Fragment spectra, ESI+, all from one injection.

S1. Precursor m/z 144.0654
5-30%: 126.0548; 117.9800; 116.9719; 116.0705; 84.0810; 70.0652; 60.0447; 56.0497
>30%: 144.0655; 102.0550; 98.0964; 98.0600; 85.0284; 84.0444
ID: The ion is C6H10NO3+. RT 3.8 min.

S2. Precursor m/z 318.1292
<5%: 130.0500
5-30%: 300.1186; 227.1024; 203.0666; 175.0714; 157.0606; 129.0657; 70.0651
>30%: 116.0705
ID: Ion C12H20N3O7+, likely [M+H]+ of C12H19N3O7; structure open. RT 3.8 min.

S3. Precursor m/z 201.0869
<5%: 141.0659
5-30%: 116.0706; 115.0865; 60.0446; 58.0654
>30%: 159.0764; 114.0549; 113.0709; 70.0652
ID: The ion is C8H13N2O4+. RT 3.8 min.

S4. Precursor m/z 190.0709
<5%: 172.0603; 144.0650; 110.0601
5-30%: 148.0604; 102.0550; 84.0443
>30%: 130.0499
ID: Putatively N-acetyl-dl-glutamic acid (C7H11NO5, [M+H]+): CC(O)=NC(CCC(=O)O)C(=O)O. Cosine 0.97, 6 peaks. RT 3.8 min.

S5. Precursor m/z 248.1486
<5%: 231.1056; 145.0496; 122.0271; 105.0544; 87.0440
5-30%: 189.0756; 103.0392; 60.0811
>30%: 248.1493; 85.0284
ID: Level 3: CAR 4:0;O | C11H21NO5 | [M+H]+. Only the carbons, unsaturation and extra oxygens of the chain are known. RT 3.8 min.

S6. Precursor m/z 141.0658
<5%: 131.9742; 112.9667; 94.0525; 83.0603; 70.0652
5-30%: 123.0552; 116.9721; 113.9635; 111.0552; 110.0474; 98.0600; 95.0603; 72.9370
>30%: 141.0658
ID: Ion C6H9N2O2+, likely [M+H]+ of C6H8N2O2; structure open. RT 3.8 min.

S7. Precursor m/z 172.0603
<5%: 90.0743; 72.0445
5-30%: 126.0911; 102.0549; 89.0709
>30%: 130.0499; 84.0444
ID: The ion is C7H10NO4+. Likely class: Carboxylic acids and derivatives. RT 3.9 min.

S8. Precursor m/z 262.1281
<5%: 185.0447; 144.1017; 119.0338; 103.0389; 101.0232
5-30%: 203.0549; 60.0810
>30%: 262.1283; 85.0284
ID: [M+H]+ of CAR 4:1;O2, C11H19NO6; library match, given at the level the spectrum supports. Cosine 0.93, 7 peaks. RT 3.9 min.

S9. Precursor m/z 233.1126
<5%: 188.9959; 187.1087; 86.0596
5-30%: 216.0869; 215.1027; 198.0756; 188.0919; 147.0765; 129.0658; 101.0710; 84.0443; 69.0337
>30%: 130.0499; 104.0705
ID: Ion C9H17N2O5+, likely [M+H]+ of C9H16N2O5; structure open. RT 3.9 min.
Candidates for C9H16N2O5 [M+H]+, with the chance of each: 3-hydroxybutyroyl glutamine, CC(O)CC(=O)NC(CCC(N)=O)C(=O)O (in silico): 11%; other: 89%

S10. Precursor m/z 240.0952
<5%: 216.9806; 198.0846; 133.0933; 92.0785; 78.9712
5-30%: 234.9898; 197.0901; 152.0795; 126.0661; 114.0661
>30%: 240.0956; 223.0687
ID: [M+Na]+ of C8H15N3O4: Acetylcitrulline, CC(=O)NC(CCCNC(N)=O)C(=O)O. RT 3.9 min.
Candidates for C8H15N3O4 [M+Na]+, with the chance of each: Acetylcitrulline, CC(=O)NC(CCCNC(N)=O)C(=O)O: 95%; other: 5%

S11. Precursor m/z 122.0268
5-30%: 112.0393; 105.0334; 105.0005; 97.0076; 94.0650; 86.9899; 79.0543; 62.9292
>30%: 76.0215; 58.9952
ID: Putatively Cysteine (C3H7NO2S, [M+H]+): NC(CS)C(=O)O. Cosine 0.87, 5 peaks. RT 3.9 min.

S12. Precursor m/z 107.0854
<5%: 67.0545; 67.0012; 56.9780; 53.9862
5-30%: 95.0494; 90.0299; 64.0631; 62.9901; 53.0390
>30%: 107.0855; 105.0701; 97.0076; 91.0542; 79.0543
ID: The ion is C8H11+. RT 3.9 min.
Candidates for C8H12O [M+H-H2O]+, with the chance of each: 2,5-dimethylcyclohexa-2,4-dien-1-ol, CC1=CC=C(C)C(O)C1: 7%; 1,5-dimethylcyclohexa-2,4-dien-1-ol, CC1=CC=CC(C)(O)C1: 6%; 1,4-dimethylcyclohexa-2,4-dien-1-ol, CC1=CCC(C)(O)C=C1: 5%; other: 82%

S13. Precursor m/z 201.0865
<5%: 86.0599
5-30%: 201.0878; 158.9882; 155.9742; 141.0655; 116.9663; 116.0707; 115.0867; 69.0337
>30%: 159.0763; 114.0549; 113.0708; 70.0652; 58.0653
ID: The ion is C8H13N2O4+. RT 3.9 min.

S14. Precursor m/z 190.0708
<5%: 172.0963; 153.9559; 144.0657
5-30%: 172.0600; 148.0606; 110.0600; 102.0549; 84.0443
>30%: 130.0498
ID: C7H11NO5, seen as [M+H]+. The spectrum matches N-acetyl-dl-glutamic acid, CC(O)=NC(CCC(=O)O)C(=O)O (MSI level 2). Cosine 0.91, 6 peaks. RT 3.9 min.

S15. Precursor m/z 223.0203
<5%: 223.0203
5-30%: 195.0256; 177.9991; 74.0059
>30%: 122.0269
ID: The ion is C6H11N2O3S2+. RT 4.0 min.

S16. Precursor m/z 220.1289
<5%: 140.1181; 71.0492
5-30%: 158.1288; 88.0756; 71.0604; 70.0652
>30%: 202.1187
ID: Ion C8H18N3O4+, likely [M+H]+ of C8H17N3O4; structure open. Likely class: Carboxylic acids and derivatives. RT 4.0 min.

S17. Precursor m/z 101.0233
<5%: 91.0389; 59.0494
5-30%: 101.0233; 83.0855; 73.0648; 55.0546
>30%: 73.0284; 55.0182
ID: The ion is C4H5O3+. RT 4.0 min.
Candidates for C4H6O4 [M+H-H2O]+, with the chance of each: Succinic acid, O=C(O)CCC(=O)O: 30%; Methylmalonic acid, CC(C(=O)O)C(=O)O: 6%; other: 64%

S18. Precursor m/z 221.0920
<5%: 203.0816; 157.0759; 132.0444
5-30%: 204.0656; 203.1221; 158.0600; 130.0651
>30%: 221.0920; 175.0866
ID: Ion C11H13N2O3+, likely [M+H]+ of C11H12N2O3; structure open. RT 4.0 min.
Candidates for C11H12N2O3 [M+H]+, with the chance of each: Oxindolylalanine, NC(CC1C(=O)Nc2ccccc21)C(=O)O: 38%; O=C(O)C1CC2c3ccccc3NOC2N1: 4%; 2-(3-amino-2-oxo-3,4-dihydro-1H-quinolin-4-yl)acetic acid, NC1C(=O)Nc2ccccc2C1CC(=O)O: 4%; O=C(O)C1CC2(O)c3ccccc3NC2N1: 3%; other: 51%

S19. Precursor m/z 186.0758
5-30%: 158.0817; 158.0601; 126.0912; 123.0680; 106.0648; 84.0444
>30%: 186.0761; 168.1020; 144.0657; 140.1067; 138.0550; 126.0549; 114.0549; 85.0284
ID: The ion is C8H12NO4+. RT 4.0 min.

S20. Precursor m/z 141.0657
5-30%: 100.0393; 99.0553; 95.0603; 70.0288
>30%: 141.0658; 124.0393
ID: The ion is C6H9N2O2+. RT 4.1 min.

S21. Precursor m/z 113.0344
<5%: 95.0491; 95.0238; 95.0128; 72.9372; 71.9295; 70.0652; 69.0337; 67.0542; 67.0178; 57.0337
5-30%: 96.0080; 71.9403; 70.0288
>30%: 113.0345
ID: Ion C4H5N2O2+, likely [M+H]+ of C4H4N2O2; structure open. RT 4.1 min.
Candidates for C4H4N2O2 [M+H]+, with the chance of each: Uracil, O=c1cc[nH]c(=O)[nH]1: 49%; other: 51%

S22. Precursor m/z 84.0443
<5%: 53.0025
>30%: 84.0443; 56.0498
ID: The ion is C4H6NO+. May be an in-source fragment. RT 4.1 min.

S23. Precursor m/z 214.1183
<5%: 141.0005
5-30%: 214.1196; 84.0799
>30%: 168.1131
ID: Ion C9H16N3O3+, likely [M+H]+ of C9H15N3O3; structure open. RT 4.1 min.

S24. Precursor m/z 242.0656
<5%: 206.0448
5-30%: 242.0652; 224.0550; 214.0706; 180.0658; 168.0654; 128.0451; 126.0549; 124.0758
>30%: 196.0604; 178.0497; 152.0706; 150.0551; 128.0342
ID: The ion is C10H12NO6+. RT 4.1 min.

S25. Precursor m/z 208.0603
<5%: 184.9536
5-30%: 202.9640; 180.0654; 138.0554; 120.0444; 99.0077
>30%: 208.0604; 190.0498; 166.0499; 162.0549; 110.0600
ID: The ion is C10H10NO4+. RT 4.1 min.

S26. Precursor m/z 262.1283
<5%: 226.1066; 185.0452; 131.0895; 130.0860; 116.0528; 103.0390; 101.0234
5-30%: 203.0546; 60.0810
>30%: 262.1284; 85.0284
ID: acylcarnitine; CAR 4:1;O2; C11H19NO6; [M+H]+. RT 4.1 min.

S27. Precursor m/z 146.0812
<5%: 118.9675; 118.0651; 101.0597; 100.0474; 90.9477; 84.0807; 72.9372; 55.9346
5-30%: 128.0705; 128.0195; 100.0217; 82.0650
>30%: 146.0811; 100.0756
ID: Ion C6H12NO3+, likely [M+H]+ of C6H11NO3; structure open. Likely class: Carboxylic acids and derivatives. RT 4.1 min.
Candidates for C6H11NO3 [M+H]+, with the chance of each: O=C(O)C1CCC(O)CN1: 7%; O=C(O)C1CC(O)CCN1: 5%; other: 88%

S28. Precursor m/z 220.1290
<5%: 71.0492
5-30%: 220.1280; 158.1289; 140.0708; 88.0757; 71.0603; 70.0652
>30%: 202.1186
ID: Ion C8H18N3O4+, likely [M+H]+ of C8H17N3O4; structure open. RT 4.1 min.

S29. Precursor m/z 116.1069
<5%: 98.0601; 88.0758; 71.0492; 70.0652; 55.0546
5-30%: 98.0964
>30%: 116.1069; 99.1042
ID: The ion is C6H14NO+. RT 4.1 min.

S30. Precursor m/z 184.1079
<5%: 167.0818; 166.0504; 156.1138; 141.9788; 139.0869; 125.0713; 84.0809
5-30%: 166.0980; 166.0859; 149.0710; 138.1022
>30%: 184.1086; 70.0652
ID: The ion is C8H14N3O2+. RT 4.1 min.

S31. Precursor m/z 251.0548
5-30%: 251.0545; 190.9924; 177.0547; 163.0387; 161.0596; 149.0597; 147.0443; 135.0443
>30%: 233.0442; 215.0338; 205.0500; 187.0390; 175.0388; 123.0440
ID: The ion is C12H11O6+. RT 4.1 min.

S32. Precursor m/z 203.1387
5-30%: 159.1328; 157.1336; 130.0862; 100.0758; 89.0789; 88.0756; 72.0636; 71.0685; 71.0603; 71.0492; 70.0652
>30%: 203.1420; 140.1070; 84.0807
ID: Ion C9H19N2O3+, likely [M+H]+ of C9H18N2O3; structure open. RT 4.2 min.

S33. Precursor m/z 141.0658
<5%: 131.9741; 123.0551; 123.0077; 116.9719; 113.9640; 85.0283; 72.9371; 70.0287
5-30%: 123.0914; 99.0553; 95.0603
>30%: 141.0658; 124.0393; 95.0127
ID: Ion C6H9N2O2+, likely [M+H]+ of C6H8N2O2; structure open. RT 4.2 min.

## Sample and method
Organism or sample type: Homo sapiens
This injection: method: LC-MS/MS positive, data-dependent MS2 setting IE1; treatment: smokers; material: urine
Dataset: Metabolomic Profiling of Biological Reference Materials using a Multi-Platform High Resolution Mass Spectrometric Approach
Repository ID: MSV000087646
